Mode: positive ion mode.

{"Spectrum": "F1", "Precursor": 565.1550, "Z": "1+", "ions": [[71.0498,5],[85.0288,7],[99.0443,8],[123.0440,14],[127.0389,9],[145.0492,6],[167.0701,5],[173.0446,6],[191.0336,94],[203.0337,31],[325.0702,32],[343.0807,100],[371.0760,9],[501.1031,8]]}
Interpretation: Likely formula C26H28O14 ([M+H]+, ion C26H29O14+). Retention 4.6 min.
Peaks:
501.1031 C24H21O12+ (C2H8O2 lost)
371.0760 C19H15O8+
343.0807 C18H15O7+
325.0702 C18H13O6+
203.0337 C11H7O4+
191.0336 C10H7O4+
173.0446 C7H9O5+
167.0701 C9H11O3+
145.0492 C6H9O4+
127.0389 C6H7O3+
123.0440 C7H7O2+
99.0443 C5H7O2+
85.0288 C4H5O2+
71.0498 C4H7O+

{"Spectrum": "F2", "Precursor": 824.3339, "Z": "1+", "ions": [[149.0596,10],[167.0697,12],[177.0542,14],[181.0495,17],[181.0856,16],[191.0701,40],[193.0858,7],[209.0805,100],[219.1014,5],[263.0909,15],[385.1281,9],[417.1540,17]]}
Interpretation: Likely formula C39H50O18 ([M+NH4]+, ion C39H54NO18+). Retention 5.0 min.
Peaks:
417.1540 C22H25O8+
385.1281 C21H21O7+
263.0909 C14H15O5+
219.1014 C13H15O3+
209.0805 C11H13O4+
193.0858 C11H13O3+
191.0701 C11H11O3+
181.0856 C10H13O3+
181.0495 C9H9O4+
177.0542 C10H9O3+
167.0697 C9H11O3+
149.0596 C9H9O2+
Chance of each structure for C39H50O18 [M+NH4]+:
COc1cc(C2OCC3C(c4cc(OC)c(OC(CO)C(O)c5cc(OC)c(OC6OC(CO)C(O)C(O)C6O)c(OC)c5)c(OC)c4)OCC23)cc(OC)c1O (0.09)
COc1cc(C(O)C(CO)Oc2c(OC)cc(C3OCC4C(c5cc(OC)c(OC6OC(CO)C(O)C(O)C6O)c(OC)c5)OCC34)cc2OC)cc(OC)c1O (0.07)
other (0.84)

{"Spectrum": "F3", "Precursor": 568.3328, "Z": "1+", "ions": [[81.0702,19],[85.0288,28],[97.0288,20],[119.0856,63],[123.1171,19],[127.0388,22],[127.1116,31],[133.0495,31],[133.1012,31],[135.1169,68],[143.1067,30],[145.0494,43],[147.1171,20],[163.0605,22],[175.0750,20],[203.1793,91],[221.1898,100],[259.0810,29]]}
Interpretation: Likely formula C26H46O12 ([M+NH4]+, ion C26H50NO12+). Retention 4.7 min.
Peaks:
259.0810 C11H15O7+
221.1898 C15H25O+
203.1793 C15H23+
175.0750 C11H11O2+
163.0605 C6H11O5+
147.1171 C11H15+
145.0494 C6H9O4+
143.1067 C8H15O2+
135.1169 C10H15+
133.1012 C10H13+
133.0495 C5H9O4+
127.1116 C8H15O+
127.0388 C6H7O3+
123.1171 C9H15+
119.0856 C9H11+
97.0288 C5H5O2+
85.0288 C4H5O2+
81.0702 C6H9+

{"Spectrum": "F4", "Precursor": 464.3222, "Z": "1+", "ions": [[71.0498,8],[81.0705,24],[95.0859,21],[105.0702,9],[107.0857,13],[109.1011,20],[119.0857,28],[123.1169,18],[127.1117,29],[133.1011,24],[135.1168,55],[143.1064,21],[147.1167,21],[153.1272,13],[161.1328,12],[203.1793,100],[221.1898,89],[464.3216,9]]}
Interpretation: Likely formula C23H42O8 ([M+NH4]+, ion C23H46NO8+). Retention 5.2 min.
Peaks:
464.3216 precursor
221.1898 C15H25O+
203.1793 C15H23+
161.1328 C12H17+
153.1272 C10H17O+
147.1167 C11H15+
143.1064 C8H15O2+
135.1168 C10H15+
133.1011 C10H13+
127.1117 C8H15O+
123.1169 C9H15+
119.0857 C9H11+
109.1011 C8H13+
107.0857 C8H11+
105.0702 C8H9+
95.0859 C7H11+
81.0705 C6H9+
71.0498 C4H7O+

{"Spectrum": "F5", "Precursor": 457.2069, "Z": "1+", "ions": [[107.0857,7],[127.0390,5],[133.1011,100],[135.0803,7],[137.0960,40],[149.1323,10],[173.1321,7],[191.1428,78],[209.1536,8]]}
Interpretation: The ion is C22H33O10+. Retention 5.0 min.
Peaks:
209.1536 C13H21O2+
191.1428 C13H19O+
173.1321 C13H17+
149.1323 C11H17+
137.0960 C9H13O+
135.0803 C9H11O+
133.1011 C10H13+
127.0390 C6H7O3+
107.0857 C8H11+

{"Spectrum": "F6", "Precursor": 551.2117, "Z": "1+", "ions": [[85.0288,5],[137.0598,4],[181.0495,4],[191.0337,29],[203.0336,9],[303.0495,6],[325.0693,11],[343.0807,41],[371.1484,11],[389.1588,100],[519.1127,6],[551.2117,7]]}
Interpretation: Ion formula probably C27H35O12+. Retention 4.4 min.
Peaks:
551.2117 precursor
389.1588 C21H25O7+
371.1484 C21H23O6+
343.0807 C18H15O7+
303.0495 C15H11O7+
203.0336 C11H7O4+
191.0337 C10H7O4+
181.0495 C9H9O4+
137.0598 C8H9O2+
85.0288 C4H5O2+

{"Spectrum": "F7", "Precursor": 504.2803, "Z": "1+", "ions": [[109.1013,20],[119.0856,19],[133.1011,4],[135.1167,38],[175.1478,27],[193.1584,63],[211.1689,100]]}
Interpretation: Likely formula C24H38O10 ([M+NH4]+, ion C24H42NO10+). Retention 5.1 min.
Peaks:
211.1689 C13H23O2+
193.1584 C13H21O+
175.1478 C13H19+
135.1167 C10H15+
133.1011 C10H13+
119.0856 C9H11+
109.1013 C8H13+

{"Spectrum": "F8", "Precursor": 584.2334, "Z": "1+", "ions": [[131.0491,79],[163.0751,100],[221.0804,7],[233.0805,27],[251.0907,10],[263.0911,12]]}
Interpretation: Level 3: related to the [M+NH4]+ ion of 8-Hydroxypinoresinol 4'-glucoside, COc1cc(C2OCC3C(c4ccc(OC5OC(CO)C(O)C(O)C5O)c(OC)c4)OCC23O)ccc1O, with +CH2O (+30.0106 Da). Ion C27H38NO13+, neutral C27H34O13. The formula is firmer than the structure. Retention 4.4 min.
Peaks:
263.0911 C14H15O5+
251.0907 C13H15O5+
233.0805 C13H13O4+
221.0804 C12H13O4+
163.0751 C10H11O2+
131.0491 C9H7O+

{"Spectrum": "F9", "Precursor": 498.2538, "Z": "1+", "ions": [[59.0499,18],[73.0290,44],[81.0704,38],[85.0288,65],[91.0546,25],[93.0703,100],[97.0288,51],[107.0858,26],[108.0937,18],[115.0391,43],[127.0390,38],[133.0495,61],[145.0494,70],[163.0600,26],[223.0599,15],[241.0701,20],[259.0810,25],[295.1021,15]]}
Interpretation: Likely formula C21H36O12 ([M+NH4]+, ion C21H40NO12+). Retention 4.4 min.
Peaks:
295.1021 C11H19O9+
259.0810 C11H15O7+
241.0701 C11H13O6+
223.0599 C11H11O5+
163.0600 C6H11O5+
145.0494 C6H9O4+
133.0495 C5H9O4+
127.0390 C6H7O3+
115.0391 C5H7O3+
107.0858 C8H11+
97.0288 C5H5O2+
93.0703 C7H9+
91.0546 C7H7+
85.0288 C4H5O2+
81.0704 C6H9+
73.0290 C3H5O2+
59.0499 C3H7O+

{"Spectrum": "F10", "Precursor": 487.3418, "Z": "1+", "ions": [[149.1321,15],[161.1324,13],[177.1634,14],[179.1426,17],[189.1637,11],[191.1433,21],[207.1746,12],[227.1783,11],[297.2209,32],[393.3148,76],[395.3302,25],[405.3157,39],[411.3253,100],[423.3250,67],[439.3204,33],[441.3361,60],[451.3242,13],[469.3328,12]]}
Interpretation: The ion is C30H47O5+. Retention 5.2 min.
Peaks:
469.3328 C30H45O4+ (H2O lost)
441.3361 C29H45O3+ (CH2O2 lost)
439.3204 C29H43O3+ (CH4O2 lost)
423.3250 C29H43O2+ (CH2O2 + H2O lost)
411.3253 C28H43O2+ (C2H4O3 lost)
405.3157 C29H41O+ (CH6O4 lost)
395.3302 C28H43O+ (C2H4O4 lost)
393.3148 C28H41O+ (C2H6O4 lost)
297.2209 C21H29O+
207.1746 C14H23O+
191.1433 C13H19O+
189.1637 C14H21+
179.1426 C12H19O+
177.1634 C13H21+
161.1324 C12H17+
149.1321 C11H17+

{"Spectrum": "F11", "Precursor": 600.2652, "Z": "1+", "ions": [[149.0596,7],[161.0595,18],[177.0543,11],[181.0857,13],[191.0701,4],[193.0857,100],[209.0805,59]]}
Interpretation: Likely formula C28H38O13 ([M+NH4]+, ion C28H42NO13+). Retention 4.9 min.
Peaks:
209.0805 C11H13O4+
193.0857 C11H13O3+
191.0701 C11H11O3+
181.0857 C10H13O3+
177.0543 C10H9O3+
161.0595 C10H9O2+
149.0596 C9H9O2+

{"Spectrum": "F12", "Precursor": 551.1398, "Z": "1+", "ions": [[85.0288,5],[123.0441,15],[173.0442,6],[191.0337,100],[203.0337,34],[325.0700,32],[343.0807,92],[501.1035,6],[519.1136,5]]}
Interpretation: Likely formula C25H26O14 ([M+H]+, ion C25H27O14+). Retention 4.3 min.
Peaks:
519.1136 C24H23O13+ (CH4O lost)
501.1035 C24H21O12+ (CH6O2 lost)
343.0807 C18H15O7+
325.0700 C18H13O6+
203.0337 C11H7O4+
191.0337 C10H7O4+
173.0442 C7H9O5+
123.0441 C7H7O2+
85.0288 C4H5O2+

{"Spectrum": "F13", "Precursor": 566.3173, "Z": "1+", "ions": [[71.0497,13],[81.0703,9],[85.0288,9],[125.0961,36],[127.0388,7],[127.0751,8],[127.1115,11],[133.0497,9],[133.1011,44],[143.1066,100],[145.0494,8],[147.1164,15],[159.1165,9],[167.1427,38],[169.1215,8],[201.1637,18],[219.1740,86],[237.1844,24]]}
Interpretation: Likely formula C26H44O12 ([M+NH4]+, ion C26H48NO12+). Retention 4.8 min.
Peaks:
237.1844 C15H25O2+
219.1740 C15H23O+
201.1637 C15H21+
167.1427 C11H19O+
159.1165 C12H15+
147.1164 C11H15+
145.0494 C6H9O4+
143.1066 C8H15O2+
133.1011 C10H13+
133.0497 C5H9O4+
127.1115 C8H15O+
127.0751 C7H11O2+
127.0388 C6H7O3+
125.0961 C8H13O+
85.0288 C4H5O2+
81.0703 C6H9+
71.0497 C4H7O+

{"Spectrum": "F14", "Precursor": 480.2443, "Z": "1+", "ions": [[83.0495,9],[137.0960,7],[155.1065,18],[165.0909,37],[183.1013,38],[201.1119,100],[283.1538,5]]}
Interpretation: Ion formula probably C21H38NO11+. Retention 4.9 min.
Peaks:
283.1538 C15H23O5+
201.1119 C10H17O4+
183.1013 C10H15O3+
165.0909 C10H13O2+
155.1065 C9H15O2+
137.0960 C9H13O+
83.0495 C5H7O+

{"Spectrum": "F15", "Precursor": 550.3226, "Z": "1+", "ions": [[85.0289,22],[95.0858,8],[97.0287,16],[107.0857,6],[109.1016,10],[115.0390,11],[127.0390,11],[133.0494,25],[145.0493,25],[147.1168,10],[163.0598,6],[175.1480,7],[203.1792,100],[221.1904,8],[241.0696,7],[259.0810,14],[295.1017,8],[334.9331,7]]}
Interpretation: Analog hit: a known compound | CC(O)C=CC1C(C)CC(OC2OC(COC3OCC(O)(CO)C3O)C(O)C(O)C2O)CC1(C)C | [M+NH4]+ | delta +26.0157 | +C2H2. Formula C26H44O11, [M+NH4]+. The formula is firmer than the structure. Retention 5.1 min.
Peaks:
295.1017 C11H19O9+
259.0810 C11H15O7+
241.0696 C11H13O6+
221.1904 C15H25O+
203.1792 C15H23+
163.0598 C6H11O5+
147.1168 C11H15+
145.0493 C6H9O4+
133.0494 C5H9O4+
127.0390 C6H7O3+
115.0390 C5H7O3+
109.1016 C8H13+
107.0857 C8H11+
97.0287 C5H5O2+
95.0858 C7H11+
85.0289 C4H5O2+

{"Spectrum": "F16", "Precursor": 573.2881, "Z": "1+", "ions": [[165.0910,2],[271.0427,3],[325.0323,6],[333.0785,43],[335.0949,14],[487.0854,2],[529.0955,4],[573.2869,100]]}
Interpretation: Likely formula C26H46O12 ([M+Na]+, ion C26H46NaO12+). Retention 4.7 min.
Peaks:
573.2869 precursor
335.0949 C11H20NaO10+
333.0785 C11H18NaO10+
271.0427 C9H12NaO8+
165.0910 C10H13O2+

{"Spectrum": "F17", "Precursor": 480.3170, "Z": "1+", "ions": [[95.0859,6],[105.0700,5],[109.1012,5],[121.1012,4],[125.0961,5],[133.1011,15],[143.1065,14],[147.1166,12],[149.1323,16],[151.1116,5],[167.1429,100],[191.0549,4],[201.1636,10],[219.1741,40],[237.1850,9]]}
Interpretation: Likely formula C23H42O9 ([M+NH4]+, ion C23H46NO9+). Retention 4.3 min.
Peaks:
237.1850 C15H25O2+
219.1741 C15H23O+
201.1636 C15H21+
191.0549 C7H11O6+
167.1429 C11H19O+
151.1116 C10H15O+
149.1323 C11H17+
147.1166 C11H15+
143.1065 C8H15O2+
133.1011 C10H13+
125.0961 C8H13O+
121.1012 C9H13+
109.1012 C8H13+
105.0700 C8H9+
95.0859 C7H11+

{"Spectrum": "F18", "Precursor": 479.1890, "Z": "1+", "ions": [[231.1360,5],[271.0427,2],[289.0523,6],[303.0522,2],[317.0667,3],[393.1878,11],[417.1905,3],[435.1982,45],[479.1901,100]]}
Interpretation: Likely formula C22H32O10 ([M+Na]+, ion C22H32NaO10+). Retention 5.0 min.
Peaks:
479.1901 precursor
435.1982 C21H32NaO8+ (CO2 lost)
417.1905 C21H30NaO7+ (CH2O3 lost)
393.1878 C19H30NaO7+ (C3H2O3 lost)
289.0523 C9H14NaO9+
271.0427 C9H12NaO8+
231.1360 C13H20NaO2+
Chance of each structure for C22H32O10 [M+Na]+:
CC1=CC(=O)CC(C)(C)C1C=CC(C)OC1OC(COC(=O)CC(=O)O)C(O)C(O)C1O (in silico) (0.16)
other (0.84)

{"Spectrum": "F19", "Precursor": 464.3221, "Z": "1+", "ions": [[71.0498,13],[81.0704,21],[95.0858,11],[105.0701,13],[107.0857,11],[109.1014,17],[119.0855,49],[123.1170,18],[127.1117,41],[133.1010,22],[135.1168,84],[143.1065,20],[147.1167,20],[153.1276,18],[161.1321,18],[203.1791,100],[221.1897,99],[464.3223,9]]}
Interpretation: Likely formula C23H42O8 ([M+NH4]+, ion C23H46NO8+). Retention 4.9 min.
Peaks:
464.3223 precursor
221.1897 C15H25O+
203.1791 C15H23+
161.1321 C12H17+
153.1276 C10H17O+
147.1167 C11H15+
143.1065 C8H15O2+
135.1168 C10H15+
133.1010 C10H13+
127.1117 C8H15O+
123.1170 C9H15+
119.0855 C9H11+
109.1014 C8H13+
107.0857 C8H11+
105.0701 C8H9+
95.0858 C7H11+
81.0704 C6H9+
71.0498 C4H7O+

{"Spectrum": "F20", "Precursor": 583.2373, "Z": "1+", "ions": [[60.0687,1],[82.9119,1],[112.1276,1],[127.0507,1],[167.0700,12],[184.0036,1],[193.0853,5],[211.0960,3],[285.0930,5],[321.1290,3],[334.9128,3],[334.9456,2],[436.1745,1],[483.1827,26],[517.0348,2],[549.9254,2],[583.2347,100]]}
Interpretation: Unknown. Retention 4.8 min.

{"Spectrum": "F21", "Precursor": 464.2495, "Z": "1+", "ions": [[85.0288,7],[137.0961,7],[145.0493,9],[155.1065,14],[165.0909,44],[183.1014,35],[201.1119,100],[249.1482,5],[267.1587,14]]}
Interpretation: Likely formula C21H34O10 ([M+NH4]+, ion C21H38NO10+). Likely class: Prenol lipids. Retention 5.3 min.
Peaks:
267.1587 C15H23O4+
249.1482 C15H21O3+
201.1119 C10H17O4+
183.1014 C10H15O3+
165.0909 C10H13O2+
155.1065 C9H15O2+
145.0493 C6H9O4+
137.0961 C9H13O+
85.0288 C4H5O2+

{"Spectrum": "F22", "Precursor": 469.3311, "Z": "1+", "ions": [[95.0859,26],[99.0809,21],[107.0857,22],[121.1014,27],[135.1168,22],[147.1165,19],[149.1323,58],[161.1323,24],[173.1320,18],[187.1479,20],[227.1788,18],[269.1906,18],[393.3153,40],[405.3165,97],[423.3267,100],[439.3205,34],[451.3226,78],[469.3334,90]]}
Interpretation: The ion is C30H45O4+. Retention 5.2 min.
Peaks:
469.3334 precursor
451.3226 C30H43O3+ (H2O lost)
439.3205 C29H43O3+ (CH2O lost)
423.3267 C29H43O2+ (CH2O2 lost)
405.3165 C29H41O+ (CH2O2 + H2O lost)
393.3153 C28H41O+ (C2H4O3 lost)
269.1906 C19H25O+
227.1788 C17H23+
187.1479 C14H19+
173.1320 C13H17+
161.1323 C12H17+
149.1323 C11H17+
147.1165 C11H15+
135.1168 C10H15+
121.1014 C9H13+
107.0857 C8H11+
99.0809 C6H11O+
95.0859 C7H11+

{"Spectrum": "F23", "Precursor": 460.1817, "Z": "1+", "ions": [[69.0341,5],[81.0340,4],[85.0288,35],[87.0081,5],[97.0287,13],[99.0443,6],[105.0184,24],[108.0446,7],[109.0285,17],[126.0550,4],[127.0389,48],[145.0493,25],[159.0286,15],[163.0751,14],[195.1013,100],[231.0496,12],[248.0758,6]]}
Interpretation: Likely formula C20H26O11 ([M+NH4]+, ion C20H30NO11+). Retention 5.4 min.
Peaks:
248.0758 C9H14NO7+
231.0496 C9H11O7+
195.1013 C11H15O3+
163.0751 C10H11O2+
159.0286 C6H7O5+
145.0493 C6H9O4+
127.0389 C6H7O3+
109.0285 C6H5O2+
105.0184 C3H5O4+
99.0443 C5H7O2+
97.0287 C5H5O2+
87.0081 C3H3O3+
85.0288 C4H5O2+
81.0340 C5H5O+
69.0341 C4H5O+
Chance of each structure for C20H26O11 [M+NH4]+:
C=CCc1cc(OC)c(OC2OC(COC(=O)CC(=O)O)C(O)C(O)C2O)c(OC)c1 (in silico) (0.11)
other (0.89)

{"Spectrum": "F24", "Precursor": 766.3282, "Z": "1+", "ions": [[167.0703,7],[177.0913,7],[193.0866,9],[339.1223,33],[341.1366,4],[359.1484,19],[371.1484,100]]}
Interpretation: Likely formula C37H48O16 ([M+NH4]+, ion C37H52NO16+). Likely class: 2-arylbenzofuran flavonoids. Retention 4.9 min.
Peaks:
371.1484 C21H23O6+
359.1484 C20H23O6+
339.1223 C20H19O5+
193.0866 C11H13O3+
177.0913 C11H13O2+
167.0703 C9H11O3+

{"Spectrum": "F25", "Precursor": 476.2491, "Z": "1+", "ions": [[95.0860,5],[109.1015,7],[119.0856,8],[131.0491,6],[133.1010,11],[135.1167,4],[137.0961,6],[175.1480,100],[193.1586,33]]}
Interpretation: Likely formula C22H34O10 ([M+NH4]+, ion C22H38NO10+). Retention 4.8 min.
Peaks:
193.1586 C13H21O+
175.1480 C13H19+
137.0961 C9H13O+
135.1167 C10H15+
133.1010 C10H13+
131.0491 C9H7O+
119.0856 C9H11+
109.1015 C8H13+
95.0860 C7H11+
Chance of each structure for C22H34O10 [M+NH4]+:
CC1=CC(=O)CC(C)(C)C1CCC(C)OC1OC(COC(=O)CC(=O)O)C(O)C(O)C1O (0.26)
other (0.74)

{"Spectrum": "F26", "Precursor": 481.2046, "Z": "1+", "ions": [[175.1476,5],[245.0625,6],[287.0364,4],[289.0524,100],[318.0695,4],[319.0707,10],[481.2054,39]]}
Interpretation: Likely formula C22H34O10 ([M+Na]+, ion C22H34NaO10+). Retention 4.8 min.
Peaks:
481.2054 precursor
289.0524 C9H14NaO9+
287.0364 C9H12NaO9+
245.0625 C8H14NaO7+
175.1476 C13H19+

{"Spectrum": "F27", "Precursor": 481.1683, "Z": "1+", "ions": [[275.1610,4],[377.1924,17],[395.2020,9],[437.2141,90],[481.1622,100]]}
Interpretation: No annotation. Retention 5.1 min.

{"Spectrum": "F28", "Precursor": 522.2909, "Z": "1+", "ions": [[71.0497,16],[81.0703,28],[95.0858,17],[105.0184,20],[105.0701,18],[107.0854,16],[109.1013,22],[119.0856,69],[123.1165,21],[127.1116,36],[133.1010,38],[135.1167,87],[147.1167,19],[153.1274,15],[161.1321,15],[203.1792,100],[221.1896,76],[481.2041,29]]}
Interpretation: Likely formula C24H40O11 ([M+NH4]+, ion C24H44NO11+). Retention 5.1 min.
Peaks:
221.1896 C15H25O+
203.1792 C15H23+
161.1321 C12H17+
153.1274 C10H17O+
147.1167 C11H15+
135.1167 C10H15+
133.1010 C10H13+
127.1116 C8H15O+
123.1165 C9H15+
119.0856 C9H11+
109.1013 C8H13+
107.0854 C8H11+
105.0701 C8H9+
105.0184 C3H5O4+
95.0858 C7H11+
81.0703 C6H9+
71.0497 C4H7O+

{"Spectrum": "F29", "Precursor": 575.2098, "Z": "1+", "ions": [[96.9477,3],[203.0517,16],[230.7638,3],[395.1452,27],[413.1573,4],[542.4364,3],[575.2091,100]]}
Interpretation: The ion is C27H36NaO12+. Retention 4.6 min.
Peaks:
575.2091 precursor
413.1573 C21H26NaO7+
395.1452 C21H24NaO6+
Chance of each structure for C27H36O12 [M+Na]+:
Tinospinoside C, COC(=O)C1=CC(OC2OC(CO)C(O)C(O)C2O)CC2C1(C)CCC1(O)C(=O)OC(c3ccoc3)CC21C (0.20)
COc1ccc(C(=O)CCC(OC2OC(CO)C(O)C(O)C2O)C(O)c2ccc(OC)c(OC)c2)cc1OC (0.04)
other (0.76)

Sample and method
Species: Ilex verticillata
Instrument: Orbitrap Fusion
Setting: botanical garden, adult live plants
Material: leaf
Title: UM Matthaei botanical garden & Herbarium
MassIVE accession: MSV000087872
